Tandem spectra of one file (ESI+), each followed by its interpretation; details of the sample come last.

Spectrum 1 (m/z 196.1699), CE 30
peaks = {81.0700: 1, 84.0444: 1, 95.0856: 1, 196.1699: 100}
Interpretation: Ion formula C12H22NO+; adduct and structure open. Retention 7.5 min.
Peak formulas, by exact mass: 81.0700 C6H9+ | 84.0444 C4H6NO+ | 95.0856 C7H11+ | 196.1699 C12H22NO+ (precursor)

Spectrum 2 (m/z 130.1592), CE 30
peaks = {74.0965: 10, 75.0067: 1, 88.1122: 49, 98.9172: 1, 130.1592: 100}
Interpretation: Ion formula C8H20N+; adduct and structure open. Class: Organonitrogen compounds. Retention 7.5 min.
Peak formulas, by exact mass: 74.0965 C4H12N+ (C4H8 lost) | 88.1122 C5H14N+ (C3H6 lost) | 130.1592 C8H20N+ (precursor)

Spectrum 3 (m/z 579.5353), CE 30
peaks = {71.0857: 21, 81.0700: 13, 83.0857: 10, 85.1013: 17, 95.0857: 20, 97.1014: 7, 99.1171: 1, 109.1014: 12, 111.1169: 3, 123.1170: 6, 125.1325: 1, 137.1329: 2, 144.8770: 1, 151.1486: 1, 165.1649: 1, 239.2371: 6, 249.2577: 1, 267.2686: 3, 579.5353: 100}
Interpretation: Ion formula C37H71O4+; adduct and structure open. Retention 7.5 min.
Peak formulas, by exact mass: 71.0857 C5H11+ | 81.0700 C6H9+ | 83.0857 C6H11+ | 85.1013 C6H13+ | 95.0857 C7H11+ | 97.1014 C7H13+ | 99.1171 C7H15+ | 109.1014 C8H13+ | 111.1169 C8H15+ | 123.1170 C9H15+ | 125.1325 C9H17+ | 137.1329 C10H17+ | 151.1486 C11H19+ | 239.2371 C16H31O+ | 267.2686 C18H35O+ | 579.5353 C37H71O4+ (precursor)

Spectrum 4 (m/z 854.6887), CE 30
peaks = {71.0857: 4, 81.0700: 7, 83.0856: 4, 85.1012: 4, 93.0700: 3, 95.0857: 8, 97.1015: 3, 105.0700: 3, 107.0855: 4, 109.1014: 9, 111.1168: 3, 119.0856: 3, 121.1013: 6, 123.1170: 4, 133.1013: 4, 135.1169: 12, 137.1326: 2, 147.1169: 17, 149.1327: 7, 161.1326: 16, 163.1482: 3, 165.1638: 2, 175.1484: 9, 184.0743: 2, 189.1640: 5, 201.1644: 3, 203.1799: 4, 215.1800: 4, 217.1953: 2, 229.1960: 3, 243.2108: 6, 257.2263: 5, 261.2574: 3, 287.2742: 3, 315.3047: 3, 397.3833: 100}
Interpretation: [M+NH4]+ of C53H88O7. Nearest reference: *OCC1OC(OC2CCC3(C)C(=CCC4C3CCC3(C)C(C(C)CCC(CC)C(C)C)CCC43)C2)C(O)C(O)C1O with * = one 18:3 acyl chain; the fit is partial. The chain is known only by its carbons and double bonds. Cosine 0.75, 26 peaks. Retention 7.5 min.
Peak formulas, by exact mass: 107.0855 C8H11+ | 109.1014 C8H13+ | 111.1168 C8H15+ | 135.1169 C10H15+ | 137.1326 C10H17+ | 147.1169 C11H15+ | 149.1327 C11H17+ | 161.1326 C12H17+ | 163.1482 C12H19+ | 165.1638 C12H21+ | 175.1484 C13H19+ | 189.1640 C14H21+ | 201.1644 C15H21+ | 203.1799 C15H23+ | 215.1800 C16H23+ | 217.1953 C16H25+ | 229.1960 C17H25+ | 243.2108 C18H27+ | 257.2263 C19H29+ | 261.2574 C19H33+ | 287.2742 C21H35+ | 315.3047 C23H39+ | 397.3833 C29H49+

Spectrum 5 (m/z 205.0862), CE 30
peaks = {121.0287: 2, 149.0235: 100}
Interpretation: Ion formula C12H13O3+; adduct and structure open. May be an in-source fragment. Retention 7.5 min.
Peak formulas, by exact mass: 149.0235 C8H5O3+ (C4H8 lost)

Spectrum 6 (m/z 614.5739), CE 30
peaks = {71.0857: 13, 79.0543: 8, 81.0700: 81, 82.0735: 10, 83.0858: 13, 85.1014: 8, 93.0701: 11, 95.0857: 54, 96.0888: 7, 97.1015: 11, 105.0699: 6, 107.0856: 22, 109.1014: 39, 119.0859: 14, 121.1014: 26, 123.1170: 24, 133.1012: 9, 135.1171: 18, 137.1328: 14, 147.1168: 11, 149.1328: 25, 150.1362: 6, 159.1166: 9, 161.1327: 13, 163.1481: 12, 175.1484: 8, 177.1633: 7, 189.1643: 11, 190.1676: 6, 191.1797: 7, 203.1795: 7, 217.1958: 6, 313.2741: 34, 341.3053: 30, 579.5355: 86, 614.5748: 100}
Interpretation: Lipid: DG 16:0_18:0 (C37H72O5, [M+NH4]+). Branching and the place of the chain on the backbone are not determined. Retention 7.5 min.
Peak formulas, by exact mass: 71.0857 C5H11+ | 79.0543 C6H7+ | 81.0700 C6H9+ | 83.0858 C6H11+ | 85.1014 C6H13+ | 93.0701 C7H9+ | 95.0857 C7H11+ | 97.1015 C7H13+ | 105.0699 C8H9+ | 107.0856 C8H11+ | 109.1014 C8H13+ | 119.0859 C9H11+ | 123.1170 C9H15+ | 133.1012 C10H13+ | 135.1171 C10H15+ | 137.1328 C10H17+ | 147.1168 C11H15+ | 149.1328 C11H17+ | 159.1166 C12H15+ | 161.1327 C12H17+ | 163.1481 C12H19+ | 175.1484 C13H19+ | 177.1633 C13H21+ | 189.1643 C14H21+ | 191.1797 C14H23+ | 203.1795 C15H23+ | 217.1958 C16H25+ | 313.2741 C19H37O3+ | 341.3053 C21H41O3+ | 579.5355 C37H71O4+ (H2O + NH3 lost) | 614.5748 C37H76NO5+ (precursor)

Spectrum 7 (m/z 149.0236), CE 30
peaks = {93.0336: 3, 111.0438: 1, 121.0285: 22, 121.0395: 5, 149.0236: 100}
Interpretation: Ion formula C8H5O3+; adduct and structure open. Retention 7.5 min.
Peak formulas, by exact mass: 93.0336 C6H5O+ (C2O2 lost) | 121.0285 C7H5O2+ (CO lost) | 149.0236 C8H5O3+ (precursor)

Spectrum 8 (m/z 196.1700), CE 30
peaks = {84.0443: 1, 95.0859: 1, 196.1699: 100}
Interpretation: Ion formula C12H22NO+; adduct and structure open. Retention 7.5 min.
Peak formulas, by exact mass: 84.0443 C4H6NO+ | 95.0859 C7H11+ | 196.1699 C12H22NO+ (precursor)

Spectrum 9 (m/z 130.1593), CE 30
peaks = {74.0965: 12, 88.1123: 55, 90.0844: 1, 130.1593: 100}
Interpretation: Ion formula C8H20N+; adduct and structure open. Class: Organonitrogen compounds. Retention 7.5 min.
Peak formulas, by exact mass: 74.0965 C4H12N+ (C4H8 lost) | 88.1123 C5H14N+ (C3H6 lost) | 130.1593 C8H20N+ (precursor)

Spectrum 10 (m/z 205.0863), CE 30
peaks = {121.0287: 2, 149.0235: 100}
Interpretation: Ion formula C12H13O3+; adduct and structure open. May be an in-source fragment. Retention 7.5 min.
Peak formulas, by exact mass: 149.0235 C8H5O3+ (C4H8 lost)

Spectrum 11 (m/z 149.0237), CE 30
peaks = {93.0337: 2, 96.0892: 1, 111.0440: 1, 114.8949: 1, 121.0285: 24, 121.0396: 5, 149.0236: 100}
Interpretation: Ion formula C8H5O3+; adduct and structure open. Retention 7.5 min.
Peak formulas, by exact mass: 93.0337 C6H5O+ (C2O2 lost) | 121.0285 C7H5O2+ (CO lost) | 149.0236 C8H5O3+ (precursor)

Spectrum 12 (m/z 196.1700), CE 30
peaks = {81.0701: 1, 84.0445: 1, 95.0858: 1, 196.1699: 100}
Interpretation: Ion formula C12H22NO+; adduct and structure open. Retention 7.5 min.
Peak formulas, by exact mass: 81.0701 C6H9+ | 84.0445 C4H6NO+ | 95.0858 C7H11+ | 196.1699 C12H22NO+ (precursor)

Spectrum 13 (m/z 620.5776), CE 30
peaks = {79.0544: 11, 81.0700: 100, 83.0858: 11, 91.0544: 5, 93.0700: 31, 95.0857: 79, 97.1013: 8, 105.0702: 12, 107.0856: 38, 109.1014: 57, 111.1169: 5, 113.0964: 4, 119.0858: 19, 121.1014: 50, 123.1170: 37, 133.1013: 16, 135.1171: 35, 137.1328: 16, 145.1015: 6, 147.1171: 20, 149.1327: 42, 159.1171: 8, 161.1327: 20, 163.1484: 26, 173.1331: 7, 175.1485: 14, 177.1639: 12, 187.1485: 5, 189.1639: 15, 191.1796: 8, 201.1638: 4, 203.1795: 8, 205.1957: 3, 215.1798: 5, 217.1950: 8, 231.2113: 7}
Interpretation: Best ion formula, uncertain: C43H74NO+. Class: Prenol lipids. Retention 7.6 min.
Peak formulas, by exact mass: 79.0544 C6H7+ | 81.0700 C6H9+ | 83.0858 C6H11+ | 91.0544 C7H7+ | 93.0700 C7H9+ | 95.0857 C7H11+ | 97.1013 C7H13+ | 105.0702 C8H9+ | 107.0856 C8H11+ | 109.1014 C8H13+ | 111.1169 C8H15+ | 113.0964 C7H13O+ | 119.0858 C9H11+ | 123.1170 C9H15+ | 133.1013 C10H13+ | 135.1171 C10H15+ | 137.1328 C10H17+ | 145.1015 C11H13+ | 147.1171 C11H15+ | 149.1327 C11H17+ | 159.1171 C12H15+ | 161.1327 C12H17+ | 163.1484 C12H19+ | 173.1331 C13H17+ | 175.1485 C13H19+ | 177.1639 C13H21+ | 187.1485 C14H19+ | 189.1639 C14H21+ | 191.1796 C14H23+ | 201.1638 C15H21+ | 203.1795 C15H23+ | 215.1798 C16H23+ | 217.1950 C16H25+ | 231.2113 C17H27+

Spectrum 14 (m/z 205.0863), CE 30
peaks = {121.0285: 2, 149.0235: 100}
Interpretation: Ion formula C12H13O3+; adduct and structure open. May be an in-source fragment. Retention 7.6 min.
Peak formulas, by exact mass: 149.0235 C8H5O3+ (C4H8 lost)

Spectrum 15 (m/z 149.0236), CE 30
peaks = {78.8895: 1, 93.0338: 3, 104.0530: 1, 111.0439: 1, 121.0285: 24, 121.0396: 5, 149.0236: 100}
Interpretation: Ion formula C8H5O3+; adduct and structure open. Retention 7.6 min.
Peak formulas, by exact mass: 93.0338 C6H5O+ (C2O2 lost) | 121.0285 C7H5O2+ (CO lost) | 149.0236 C8H5O3+ (precursor)

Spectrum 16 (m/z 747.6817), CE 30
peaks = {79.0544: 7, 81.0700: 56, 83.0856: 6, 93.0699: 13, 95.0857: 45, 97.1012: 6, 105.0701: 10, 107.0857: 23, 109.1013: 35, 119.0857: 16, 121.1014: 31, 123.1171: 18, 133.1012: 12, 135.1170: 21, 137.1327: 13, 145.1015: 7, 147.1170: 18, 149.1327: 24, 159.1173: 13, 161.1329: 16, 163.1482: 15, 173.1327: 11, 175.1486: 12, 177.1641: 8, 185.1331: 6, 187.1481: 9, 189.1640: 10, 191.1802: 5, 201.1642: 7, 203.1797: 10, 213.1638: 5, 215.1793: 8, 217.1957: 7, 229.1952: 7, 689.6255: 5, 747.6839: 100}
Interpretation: Formula only (level 4): C55H86, [M+H]+. Retention 7.6 min.
Peak formulas, by exact mass: 79.0544 C6H7+ | 81.0700 C6H9+ | 83.0856 C6H11+ | 93.0699 C7H9+ | 95.0857 C7H11+ | 97.1012 C7H13+ | 105.0701 C8H9+ | 107.0857 C8H11+ | 109.1013 C8H13+ | 119.0857 C9H11+ | 123.1171 C9H15+ | 133.1012 C10H13+ | 135.1170 C10H15+ | 137.1327 C10H17+ | 145.1015 C11H13+ | 147.1170 C11H15+ | 149.1327 C11H17+ | 159.1173 C12H15+ | 161.1329 C12H17+ | 163.1482 C12H19+ | 173.1327 C13H17+ | 175.1486 C13H19+ | 177.1641 C13H21+ | 185.1331 C14H17+ | 187.1481 C14H19+ | 189.1640 C14H21+ | 191.1802 C14H23+ | 201.1642 C15H21+ | 203.1797 C15H23+ | 213.1638 C16H21+ | 215.1793 C16H23+ | 217.1957 C16H25+ | 229.1952 C17H25+ | 747.6839 C55H87+ (precursor)

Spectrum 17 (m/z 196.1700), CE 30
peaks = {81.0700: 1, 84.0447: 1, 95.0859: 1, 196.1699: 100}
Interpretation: Ion formula C12H22NO+; adduct and structure open. Retention 7.6 min.
Peak formulas, by exact mass: 81.0700 C6H9+ | 84.0447 C4H6NO+ | 95.0859 C7H11+ | 196.1699 C12H22NO+ (precursor)

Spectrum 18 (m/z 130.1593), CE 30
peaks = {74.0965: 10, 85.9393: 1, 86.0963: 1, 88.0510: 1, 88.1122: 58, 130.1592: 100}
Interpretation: Ion formula C8H20N+; adduct and structure open. Class: Organonitrogen compounds. Retention 7.6 min.
Peak formulas, by exact mass: 74.0965 C4H12N+ (C4H8 lost) | 88.1122 C5H14N+ (C3H6 lost) | 130.1592 C8H20N+ (precursor)

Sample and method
Organism: Arabidopsis thaliana
Instrument: Thermo Q Exactive HF hybrid Orbitrap
This injection: method: lipidomics, CSH C18, positive mode; material: plant tissue
Title: Arabidopsis Nit1 knockout metabolomics
